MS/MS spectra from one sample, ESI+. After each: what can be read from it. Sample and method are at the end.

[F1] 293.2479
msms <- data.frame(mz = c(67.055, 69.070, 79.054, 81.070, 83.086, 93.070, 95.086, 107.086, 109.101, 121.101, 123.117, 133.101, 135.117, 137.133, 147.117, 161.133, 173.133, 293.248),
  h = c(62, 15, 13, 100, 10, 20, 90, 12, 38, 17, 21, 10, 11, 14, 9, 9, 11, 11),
  ann = c("C5H7+", "C5H9+", "C6H7+", "C6H9+", "C6H11+", "C7H9+", "C7H11+", "C8H11+", "C8H13+", NA, "C9H15+", "C10H13+", "C10H15+", "C10H17+", "C11H15+", "C12H17+", NA, "precursor"))
-> Ion formula C19H33O2+; adduct and structure open. Estimated probability 1.00. RT 4.7 min.

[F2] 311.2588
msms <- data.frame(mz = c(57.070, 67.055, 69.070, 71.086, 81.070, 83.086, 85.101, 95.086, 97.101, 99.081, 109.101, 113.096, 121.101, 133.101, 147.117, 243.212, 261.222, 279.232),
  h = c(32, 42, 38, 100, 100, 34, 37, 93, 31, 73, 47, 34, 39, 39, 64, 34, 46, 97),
  ann = c("C4H9+", "C5H7+", "C5H9+", "C5H11+", "C6H9+", "C6H11+", "C6H13+", "C7H11+", "C7H13+", "C6H11O+", "C8H13+", "C7H13O+", NA, "C10H13+", "C11H15+", "C18H27+", "C18H29O+", "C18H31O2+"))
-> Ion formula C19H35O3+; adduct and structure open. Estimated probability 1.00. RT 5.5 min.

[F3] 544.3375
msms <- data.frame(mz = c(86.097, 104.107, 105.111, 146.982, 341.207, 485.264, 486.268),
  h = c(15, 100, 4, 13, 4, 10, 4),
  ann = c("C5H12N+", "C5H14NO+", NA, "C2H5NaO4P+", NA, "C23H43NaO7P+", NA))
-> [M+Na]+ of LPC 18:1, C26H52NO7P; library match, given at the level the spectrum supports. Double-bond position and branching are not determined. RT 5.3 min.

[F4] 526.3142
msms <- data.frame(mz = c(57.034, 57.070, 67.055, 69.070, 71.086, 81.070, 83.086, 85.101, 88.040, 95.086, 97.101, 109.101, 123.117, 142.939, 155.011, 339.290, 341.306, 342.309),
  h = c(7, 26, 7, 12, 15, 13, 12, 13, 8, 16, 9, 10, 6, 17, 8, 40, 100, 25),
  ann = c("C3H5O+", "C4H9+", "C5H7+", "C5H9+", "C5H11+", "C6H9+", "C6H11+", "C6H13+", "C3H6NO2+", "C7H11+", "C7H13+", "C8H13+", "C9H15+", NA, "C3H8O5P+", "C21H39O3+", "C21H41O3+", NA))
-> Ion formula C24H49NO9P+; adduct and structure open. Estimated probability 0.99. RT 5.4 min.

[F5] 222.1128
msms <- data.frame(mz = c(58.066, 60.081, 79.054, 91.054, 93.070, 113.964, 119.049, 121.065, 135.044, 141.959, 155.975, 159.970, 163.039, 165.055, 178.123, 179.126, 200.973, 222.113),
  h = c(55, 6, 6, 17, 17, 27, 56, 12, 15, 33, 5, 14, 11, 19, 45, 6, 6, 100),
  ann = c("C3H8N+", "C3H10N+", "C6H7+", "C7H7+", "C7H9+", NA, "C8H7O+", "C8H9O+", "C8H7O2+", NA, NA, NA, "C9H7O3+", "C9H9O3+", "C11H16NO+", NA, NA, "precursor"))
-> Ion formula C12H16NO3+; adduct and structure open. Estimated probability 1.00. RT 5.1 min.

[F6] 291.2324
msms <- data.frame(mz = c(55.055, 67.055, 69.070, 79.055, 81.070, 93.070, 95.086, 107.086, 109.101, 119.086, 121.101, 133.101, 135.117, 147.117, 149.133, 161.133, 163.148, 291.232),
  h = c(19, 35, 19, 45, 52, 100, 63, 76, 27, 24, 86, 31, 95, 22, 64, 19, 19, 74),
  ann = c("C4H7+", "C5H7+", "C5H9+", "C6H7+", "C6H9+", "C7H9+", "C7H11+", "C8H11+", "C8H13+", "C9H11+", NA, "C10H13+", "C10H15+", "C11H15+", "C11H17+", "C12H17+", "C12H19+", "precursor"))
-> Ion formula C19H31O2+; adduct and structure open. Estimated probability 1.00. RT 6.2 min.

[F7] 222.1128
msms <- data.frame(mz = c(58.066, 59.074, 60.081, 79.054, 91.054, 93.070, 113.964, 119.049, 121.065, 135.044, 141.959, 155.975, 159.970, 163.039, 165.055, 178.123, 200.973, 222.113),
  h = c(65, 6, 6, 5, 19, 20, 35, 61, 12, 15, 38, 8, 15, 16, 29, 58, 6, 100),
  ann = c("C3H8N+", NA, "C3H10N+", "C6H7+", "C7H7+", "C7H9+", NA, "C8H7O+", "C8H9O+", "C8H7O2+", NA, NA, NA, "C9H7O3+", "C9H9O3+", "C11H16NO+", NA, "precursor"))
-> Ion formula C12H16NO3+; adduct and structure open. Estimated probability 1.00. RT 4.8 min.

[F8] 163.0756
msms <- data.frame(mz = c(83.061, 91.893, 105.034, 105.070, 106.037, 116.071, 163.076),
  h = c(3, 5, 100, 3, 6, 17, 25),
  ann = c(NA, NA, "C7H5O+", NA, NA, NA, "precursor"))
-> Ion formula C10H11O2+; adduct and structure open. Estimated probability 1.00. RT 6.0 min.
Candidates for C10H10O2 [M+H]+, with the chance of each: Benzoylacetone, CC(=O)CC(=O)c1ccccc1: 48%; Allyl benzoate, C=CCOC(=O)c1ccccc1: 10%; none of these: 42%

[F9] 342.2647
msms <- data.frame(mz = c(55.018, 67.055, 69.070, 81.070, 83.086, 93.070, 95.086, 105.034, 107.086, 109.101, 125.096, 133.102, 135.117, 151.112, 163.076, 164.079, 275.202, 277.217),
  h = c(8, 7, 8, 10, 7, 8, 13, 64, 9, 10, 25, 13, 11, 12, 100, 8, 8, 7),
  ann = c("C3H3O+", "C5H7+", "C5H9+", "C6H9+", "C6H11+", "C7H9+", "C7H11+", "C7H5O+", "C8H11+", "C8H13+", "C8H13O+", "C10H13+", "C10H15+", "C10H15O+", "C10H11O2+", NA, "C18H27O2+", "C18H29O2+"))
-> Ion formula C19H36NO4+; adduct and structure open. Estimated probability 0.96. RT 6.1 min.

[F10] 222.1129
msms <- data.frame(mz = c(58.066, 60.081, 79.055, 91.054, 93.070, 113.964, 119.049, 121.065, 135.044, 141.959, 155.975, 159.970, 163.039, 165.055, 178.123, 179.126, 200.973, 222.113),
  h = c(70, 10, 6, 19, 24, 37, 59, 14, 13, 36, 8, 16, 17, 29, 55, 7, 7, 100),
  ann = c("C3H8N+", "C3H10N+", "C6H7+", "C7H7+", "C7H9+", NA, "C8H7O+", "C8H9O+", "C8H7O2+", NA, NA, NA, "C9H7O3+", "C9H9O3+", "C11H16NO+", NA, NA, "precursor"))
-> Ion formula C12H16NO3+; adduct and structure open. Estimated probability 1.00. RT 5.5 min.

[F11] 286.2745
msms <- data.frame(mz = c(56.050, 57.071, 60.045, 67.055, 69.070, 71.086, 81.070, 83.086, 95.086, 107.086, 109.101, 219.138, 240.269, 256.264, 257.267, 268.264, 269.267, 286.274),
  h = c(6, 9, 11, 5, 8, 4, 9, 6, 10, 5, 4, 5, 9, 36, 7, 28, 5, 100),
  ann = c("C3H6N+", "C4H9+", "C2H6NO+", "C5H7+", "C5H9+", "C5H11+", "C6H9+", "C6H11+", "C7H11+", "C8H11+", "C8H13+", NA, "C16H34N+", "C16H34NO+", NA, "C17H34NO+", NA, "precursor"))
-> Ion formula C17H36NO2+; adduct and structure open. Estimated probability 1.00. RT 4.7 min.

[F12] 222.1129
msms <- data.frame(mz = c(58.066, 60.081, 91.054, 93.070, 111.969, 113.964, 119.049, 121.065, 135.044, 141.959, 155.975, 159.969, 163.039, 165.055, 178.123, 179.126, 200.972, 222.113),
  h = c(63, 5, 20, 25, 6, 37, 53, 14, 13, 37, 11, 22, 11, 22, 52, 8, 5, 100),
  ann = c("C3H8N+", "C3H10N+", "C7H7+", "C7H9+", NA, NA, "C8H7O+", "C8H9O+", "C8H7O2+", NA, NA, NA, "C9H7O3+", "C9H9O3+", "C11H16NO+", NA, NA, "precursor"))
-> Ion formula C12H16NO3+; adduct and structure open. Estimated probability 1.00. RT 6.1 min.

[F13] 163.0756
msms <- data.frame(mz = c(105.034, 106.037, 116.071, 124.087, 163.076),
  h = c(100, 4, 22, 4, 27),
  ann = c("C7H5O+", NA, NA, NA, "precursor"))
-> Ion formula C10H11O2+; adduct and structure open. Estimated probability 1.00. RT 5.4 min.
Candidates for C10H10O2 [M+H]+, with the chance of each: Benzoylacetone, CC(=O)CC(=O)c1ccccc1: 48%; Allyl benzoate, C=CCOC(=O)c1ccccc1: 10%; none of these: 42%

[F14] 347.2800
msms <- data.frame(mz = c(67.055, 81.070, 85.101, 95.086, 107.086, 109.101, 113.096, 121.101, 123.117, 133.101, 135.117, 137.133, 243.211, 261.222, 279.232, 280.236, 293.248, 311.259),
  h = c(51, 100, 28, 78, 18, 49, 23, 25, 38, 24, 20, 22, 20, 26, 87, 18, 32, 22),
  ann = c("C5H7+", "C6H9+", "C6H13+", "C7H11+", "C8H11+", "C8H13+", "C7H13O+", NA, "C9H15+", "C10H13+", "C10H15+", "C10H17+", "C18H27+", "C18H29O+", "C18H31O2+", NA, "C19H33O2+", "C19H35O3+"))
-> C19H39O5+; most likely C19H38O5 as [M+H]+. No structure assigned. Class: Fatty Acyls. Estimated probability 0.98. RT 4.4 min.
Candidates for C19H38O5 [M+H]+, with the chance of each: methyl (9S,12S,13S)-9,12,13-trihydroxyoctadecanoate, CCCCCC(O)C(O)CCC(O)CCCCCCCC(=O)OC: 30%; methyl 9,10,13-trihydroxyoctadecanoate, CCCCCC(O)CCC(O)C(O)CCCCCCCC(=O)OC: 5%; methyl 9,10,12-trihydroxyoctadecanoate, CCCCCCC(O)CC(O)C(O)CCCCCCCC(=O)OC: 3%; CCCCCC(O)C(O)CC(O)CCCCCCCCC(=O)OC (in silico): 3%; none of these: 59%

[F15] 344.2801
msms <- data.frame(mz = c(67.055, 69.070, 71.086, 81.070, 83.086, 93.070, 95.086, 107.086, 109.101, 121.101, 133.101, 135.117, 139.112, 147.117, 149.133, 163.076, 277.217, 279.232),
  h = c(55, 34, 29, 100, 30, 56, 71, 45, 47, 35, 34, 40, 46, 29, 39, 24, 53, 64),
  ann = c("C5H7+", "C5H9+", "C5H11+", "C6H9+", "C6H11+", "C7H9+", "C7H11+", "C8H11+", "C8H13+", NA, "C10H13+", "C10H15+", "C9H15O+", "C11H15+", "C11H17+", "C10H11O2+", "C18H29O2+", "C18H31O2+"))
-> Ion formula C19H38NO4+; adduct and structure open. Estimated probability 1.00. RT 5.4 min.

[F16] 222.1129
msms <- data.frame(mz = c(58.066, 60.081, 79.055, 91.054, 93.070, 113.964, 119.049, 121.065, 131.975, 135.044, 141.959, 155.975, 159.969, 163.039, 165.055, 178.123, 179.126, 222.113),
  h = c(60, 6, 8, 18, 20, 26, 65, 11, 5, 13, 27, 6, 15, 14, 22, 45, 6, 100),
  ann = c("C3H8N+", "C3H10N+", "C6H7+", "C7H7+", "C7H9+", NA, "C8H7O+", "C8H9O+", NA, "C8H7O2+", NA, NA, NA, "C9H7O3+", "C9H9O3+", "C11H16NO+", NA, "precursor"))
-> Ion formula C12H16NO3+; adduct and structure open. Estimated probability 1.00. RT 4.6 min.

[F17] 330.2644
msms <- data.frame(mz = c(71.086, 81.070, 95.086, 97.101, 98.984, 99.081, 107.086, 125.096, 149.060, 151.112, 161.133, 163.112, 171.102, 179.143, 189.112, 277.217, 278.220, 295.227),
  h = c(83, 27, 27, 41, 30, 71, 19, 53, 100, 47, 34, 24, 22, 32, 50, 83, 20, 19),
  ann = c("C5H11+", "C6H9+", "C7H11+", "C7H13+", NA, "C6H11O+", "C8H11+", "C8H13O+", "C9H9O2+", "C10H15O+", "C12H17+", "C11H15O+", "C9H15O3+", "C12H19O+", "C9H17O4+", "C18H29O2+", NA, "C18H31O3+"))
-> C18H36NO4+; most likely C18H32O4 as [M+NH4]+. No structure assigned. Estimated probability 0.96. RT 4.5 min.

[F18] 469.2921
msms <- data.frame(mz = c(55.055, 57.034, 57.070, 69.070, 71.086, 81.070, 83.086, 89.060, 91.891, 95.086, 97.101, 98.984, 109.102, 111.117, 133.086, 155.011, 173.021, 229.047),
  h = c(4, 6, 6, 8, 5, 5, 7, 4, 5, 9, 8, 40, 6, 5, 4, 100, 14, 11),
  ann = c(NA, "C3H5O+", "C4H9+", "C5H9+", "C5H11+", "C6H9+", "C6H11+", "C4H9O2+", NA, "C7H11+", "C7H13+", "H4O4P+", "C8H13+", "C8H15+", "C6H13O3+", "C3H8O5P+", "C3H10O6P+", "C6H14O7P+"))
-> Lipid LPG O-16:1 (C22H45O8P, [M+H]+); chains and positions are not fixed. Estimated probability 0.91. RT 5.6 min.

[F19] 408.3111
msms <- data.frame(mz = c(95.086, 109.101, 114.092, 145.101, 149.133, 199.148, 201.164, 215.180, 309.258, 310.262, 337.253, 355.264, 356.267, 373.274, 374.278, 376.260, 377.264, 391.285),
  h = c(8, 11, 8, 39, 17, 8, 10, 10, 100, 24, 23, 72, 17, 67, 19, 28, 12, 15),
  ann = c("C7H11+", "C8H13+", NA, "C11H13+", "C11H17+", "C15H19+", "C15H21+", "C16H23+", "C23H33+", NA, "C24H33O+", "C24H35O2+", NA, "C24H37O3+", NA, NA, NA, "C24H39O4+"))
-> Ion formula C24H42NO4+; adduct and structure open. Class: Steroids and steroid derivatives. Estimated probability 1.00. RT 4.5 min.

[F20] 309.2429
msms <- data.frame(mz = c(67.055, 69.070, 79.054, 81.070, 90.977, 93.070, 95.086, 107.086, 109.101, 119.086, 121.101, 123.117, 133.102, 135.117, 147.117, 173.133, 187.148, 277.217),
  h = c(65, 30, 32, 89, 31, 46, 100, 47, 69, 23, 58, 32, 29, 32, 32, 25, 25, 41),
  ann = c("C5H7+", "C5H9+", "C6H7+", "C6H9+", NA, "C7H9+", "C7H11+", "C8H11+", "C8H13+", "C9H11+", NA, "C9H15+", "C10H13+", "C10H15+", "C11H15+", NA, NA, "C18H29O2+"))
-> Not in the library, but it fragments like FA 18:3 methyl ester offset by +15.9949 = +O. Likely C19H32O3, observed as [M+H]+. Most simply an extra oxygen (hydroxylated or oxidized form), position undetermined. The formula is firmer than the structure. RT 6.1 min.

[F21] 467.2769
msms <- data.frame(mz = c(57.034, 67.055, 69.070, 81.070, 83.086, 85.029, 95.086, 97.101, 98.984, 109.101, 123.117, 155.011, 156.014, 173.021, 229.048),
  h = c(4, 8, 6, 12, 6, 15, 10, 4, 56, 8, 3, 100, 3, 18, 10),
  ann = c(NA, "C5H7+", "C5H9+", "C6H9+", "C6H11+", "C4H5O2+", "C7H11+", NA, "H4O4P+", "C8H13+", NA, "C3H8O5P+", NA, "C3H10O6P+", "C6H14O7P+"))
-> Ion formula C22H44O8P+; adduct and structure open. Estimated probability 0.99. RT 5.1 min.

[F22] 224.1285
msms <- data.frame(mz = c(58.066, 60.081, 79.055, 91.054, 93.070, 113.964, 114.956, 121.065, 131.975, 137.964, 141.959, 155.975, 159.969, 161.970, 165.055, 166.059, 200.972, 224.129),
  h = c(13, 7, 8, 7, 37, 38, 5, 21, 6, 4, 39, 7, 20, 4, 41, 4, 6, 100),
  ann = c("C3H8N+", "C3H10N+", "C6H7+", "C7H7+", "C7H9+", NA, NA, "C8H9O+", NA, NA, NA, NA, NA, NA, "C9H9O3+", NA, NA, "precursor"))
-> Ion formula C12H18NO3+; adduct and structure open. Estimated probability 1.00. RT 5.0 min.

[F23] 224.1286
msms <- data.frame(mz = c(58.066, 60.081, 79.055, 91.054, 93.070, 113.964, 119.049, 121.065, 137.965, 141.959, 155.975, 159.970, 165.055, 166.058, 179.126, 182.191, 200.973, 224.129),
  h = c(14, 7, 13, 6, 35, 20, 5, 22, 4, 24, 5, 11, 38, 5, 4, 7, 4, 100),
  ann = c("C3H8N+", "C3H10N+", "C6H7+", "C7H7+", "C7H9+", NA, "C8H7O+", "C8H9O+", NA, NA, NA, NA, "C9H9O3+", NA, NA, NA, NA, "precursor"))
-> Ion formula C12H18NO3+; adduct and structure open. Estimated probability 1.00. RT 4.5 min.

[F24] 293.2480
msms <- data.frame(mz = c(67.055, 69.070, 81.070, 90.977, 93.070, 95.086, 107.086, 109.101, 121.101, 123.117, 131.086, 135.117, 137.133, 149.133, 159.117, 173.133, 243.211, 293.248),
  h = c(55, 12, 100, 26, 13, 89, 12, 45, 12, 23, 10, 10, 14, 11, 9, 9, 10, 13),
  ann = c("C5H7+", "C5H9+", "C6H9+", NA, "C7H9+", "C7H11+", "C8H11+", "C8H13+", NA, "C9H15+", "C10H11+", "C10H15+", "C10H17+", "C11H17+", "C12H15+", NA, "C18H27+", "precursor"))
-> Ion formula C19H33O2+; adduct and structure open. Estimated probability 1.00. RT 6.1 min.

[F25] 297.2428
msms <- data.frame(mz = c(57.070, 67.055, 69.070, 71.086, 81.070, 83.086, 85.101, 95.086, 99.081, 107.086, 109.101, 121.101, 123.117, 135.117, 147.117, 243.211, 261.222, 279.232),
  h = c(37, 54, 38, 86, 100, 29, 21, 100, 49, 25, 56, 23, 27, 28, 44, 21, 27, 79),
  ann = c("C4H9+", "C5H7+", "C5H9+", "C5H11+", "C6H9+", "C6H11+", "C6H13+", "C7H11+", "C6H11O+", "C8H11+", "C8H13+", NA, "C9H15+", "C10H15+", "C11H15+", "C18H27+", "C18H29O+", "C18H31O2+"))
-> Ion formula C18H33O3+; adduct and structure open. Estimated probability 1.00. RT 4.6 min.

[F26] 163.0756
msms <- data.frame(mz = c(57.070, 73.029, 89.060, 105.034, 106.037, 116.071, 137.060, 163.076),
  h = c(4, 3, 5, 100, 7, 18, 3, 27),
  ann = c(NA, NA, NA, "C7H5O+", NA, NA, NA, "precursor"))
-> Ion formula C10H11O2+; adduct and structure open. Possibly formed in the source. Estimated probability 1.00. RT 4.5 min.

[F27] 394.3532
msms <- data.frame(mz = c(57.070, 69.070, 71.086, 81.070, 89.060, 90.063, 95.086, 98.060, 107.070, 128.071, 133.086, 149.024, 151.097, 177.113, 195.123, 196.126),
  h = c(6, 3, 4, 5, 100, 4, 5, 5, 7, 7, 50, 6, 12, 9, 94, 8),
  ann = c("C4H9+", NA, "C5H11+", "C6H9+", NA, NA, "C7H11+", NA, "C4H11O3+", NA, NA, NA, "C6H15O4+", NA, "C8H19O5+", NA))
-> C21H48NO5+; most likely C21H44O5 as [M+NH4]+. No structure assigned. Class: Organooxygen compounds. Estimated probability 0.96. RT 6.3 min.
Candidates for C21H44O5 [M+NH4]+, with the chance of each: 2-[2-[2-(2-tridecoxyethoxy)ethoxy]ethoxy]ethanol, CCCCCCCCCCCCCOCCOCCOCCOCCO: 13%; 2-[2-[2-(2-tridecan-7-yloxyethoxy)ethoxy]ethoxy]ethanol, CCCCCCC(CCCCCC)OCCOCCOCCOCCO: 6%; CCCCCCCCCCCC(C)OCCOCCOCCOCCO (in silico): 4%; none of these: 77%

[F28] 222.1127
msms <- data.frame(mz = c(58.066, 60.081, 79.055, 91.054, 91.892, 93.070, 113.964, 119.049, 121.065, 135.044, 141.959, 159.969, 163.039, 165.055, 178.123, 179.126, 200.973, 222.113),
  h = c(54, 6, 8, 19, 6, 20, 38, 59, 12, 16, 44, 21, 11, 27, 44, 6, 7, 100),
  ann = c("C3H8N+", "C3H10N+", "C6H7+", "C7H7+", NA, "C7H9+", NA, "C8H7O+", "C8H9O+", "C8H7O2+", NA, NA, "C9H7O3+", "C9H9O3+", "C11H16NO+", NA, NA, "precursor"))
-> Ion formula C12H16NO3+; adduct and structure open. Estimated probability 1.00. RT 5.3 min.

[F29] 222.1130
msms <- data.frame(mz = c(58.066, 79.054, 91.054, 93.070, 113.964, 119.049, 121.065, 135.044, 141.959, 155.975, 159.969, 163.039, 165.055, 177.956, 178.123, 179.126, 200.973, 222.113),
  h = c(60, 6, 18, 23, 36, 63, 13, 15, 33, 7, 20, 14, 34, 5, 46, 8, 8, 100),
  ann = c("C3H8N+", "C6H7+", "C7H7+", "C7H9+", NA, "C8H7O+", "C8H9O+", "C8H7O2+", NA, NA, NA, "C9H7O3+", "C9H9O3+", NA, "C11H16NO+", NA, NA, "precursor"))
-> Ion formula C12H16NO3+; adduct and structure open. Estimated probability 1.00. RT 5.9 min.

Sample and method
Organism: Mus musculus
MS platform: Q Exactive
Sample: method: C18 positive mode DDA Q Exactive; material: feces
Dataset: Maternal Infant Mouse Antibiotics
